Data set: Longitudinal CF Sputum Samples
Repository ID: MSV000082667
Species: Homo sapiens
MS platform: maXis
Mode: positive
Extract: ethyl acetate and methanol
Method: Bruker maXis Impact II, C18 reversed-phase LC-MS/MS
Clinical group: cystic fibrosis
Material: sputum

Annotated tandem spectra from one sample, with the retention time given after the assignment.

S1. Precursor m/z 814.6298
dominant (over 50%): 184.0737 | minor (4 to 15%): 146.9801, 185.0791, 606.5458 [C38H72NO4+], 627.5291, 684.4991, 752.5250, 756.5399, 759.5239, 810.6033, 811.5997, 812.4590, 814.6189 | trace (up to 4%): 164.9916, 459.2458, 742.5681, 760.5583, 812.5847
Annotation: Lipid PC 38:2 (C46H88NO8P, [M+H]+); chains and positions are not fixed. Estimated probability 0.93. Retention 11.9 min.

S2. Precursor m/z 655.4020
dominant (over 50%): 183.1508, 211.1431 [C11H19N2O2+], 441.3085 | major (15 to 50%): 136.0757 [C8H10NO+], 187.1086, 231.1678, 310.2119 [C16H28N3O3+], 312.1547 [C14H22N3O5+], 425.2367, 524.3048 | minor (4 to 15%): 120.0790, 185.1714, 188.1055 [C10H12N4+•], 212.1472, 230.1149, 312.2134, 397.2438, 442.3106
Annotation: Ion C31H55N6O9+, likely [M+H]+ of C31H54N6O9; structure open. Estimated probability 0.95. Retention 4.0 min.

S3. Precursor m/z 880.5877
dominant (over 50%): 184.0728, 603.5334 [C39H71O4+] | major (15 to 50%): 283.0155 [C15H8O4P+], 601.5203, 604.5379, 605.5469 | minor (4 to 15%): 185.0797 [C9H13O4+], 602.5222, 617.5129 [C39H69O5+], 878.6960 | trace (up to 4%): 286.9942, 337.2702, 341.3091, 751.5121, 810.5839, 812.6150, 877.6718, 877.7186
Annotation: Composition C45H87NO13P+; not identified further. Estimated probability 0.92. Retention 13.3 min.

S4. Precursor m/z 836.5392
dominant (over 50%): 651.5339 [C43H71O4+], 652.5327, 653.5483 [C43H73O4+] | major (15 to 50%): 184.0740, 577.5215 [C40H67NO+•], 578.5195, 654.5513 | minor (4 to 15%): 105.0693 [C8H9+], 185.0765, 313.2791, 385.2870 [C22H42O3P+], 478.3177, 526.3121 [C24H49NO9P+], 575.4944, 603.5249, 628.5347, 649.5197 [C43H69O4+], 695.6397
Annotation: phosphatidylserine; PS 40:6; C46H78NO10P; [M+H]+. Retention 13.4 min.

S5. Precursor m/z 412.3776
dominant (over 50%): 255.2310 [C16H31O2+], 312.2889 [C19H38NO2+] | major (15 to 50%): 256.2420, 313.2935, 357.2253 | minor (4 to 15%): 102.0897, 103.0999, 107.0842, 113.0010, 126.0044, 228.9785, 256.9963, 276.0576, 292.9053, 294.1453, 304.0605, 337.2002, 339.2245
Annotation: Composition C25H50NO3+; not identified further. Estimated probability 0.98. Retention 7.2 min.

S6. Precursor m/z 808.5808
dominant (over 50%): 184.0732, 625.5134, 749.5072 [C41H75NaO8P+], 808.5834 [C44H84NNaO8P+ precursor] | major (15 to 50%): 146.9798, 627.5206, 750.5163 [C41H76NaO8P+•], 752.5222 | minor (4 to 15%): 164.9908, 175.1346, 524.3538, 526.3216, 603.5299 [C37H72NaO4+], 604.5394, 626.5079, 746.5196, 751.5209, 806.4874
Annotation: Composition C44H84NNaO8P+; not identified further. Class: Glycerophospholipids. Estimated probability 0.93. Retention 11.9 min.

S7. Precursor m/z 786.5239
dominant (over 50%): 184.0712 | major (15 to 50%): 185.0740, 601.5172 [C39H69O4+], 602.5298 | minor (4 to 15%): 79.0567, 129.0985, 136.0821, 181.0768, 186.0816, 213.0036 [C8H5O7+], 313.2681, 534.2583, 578.7540, 600.5076, 603.5327 [C39H71O4+], 651.8529, 677.7712, 747.0762
Annotation: Level 3: PS 36:3 | C42H76NO10P | [M+H]+. Only the total of carbons and double bonds is known. Retention 5.7 min.
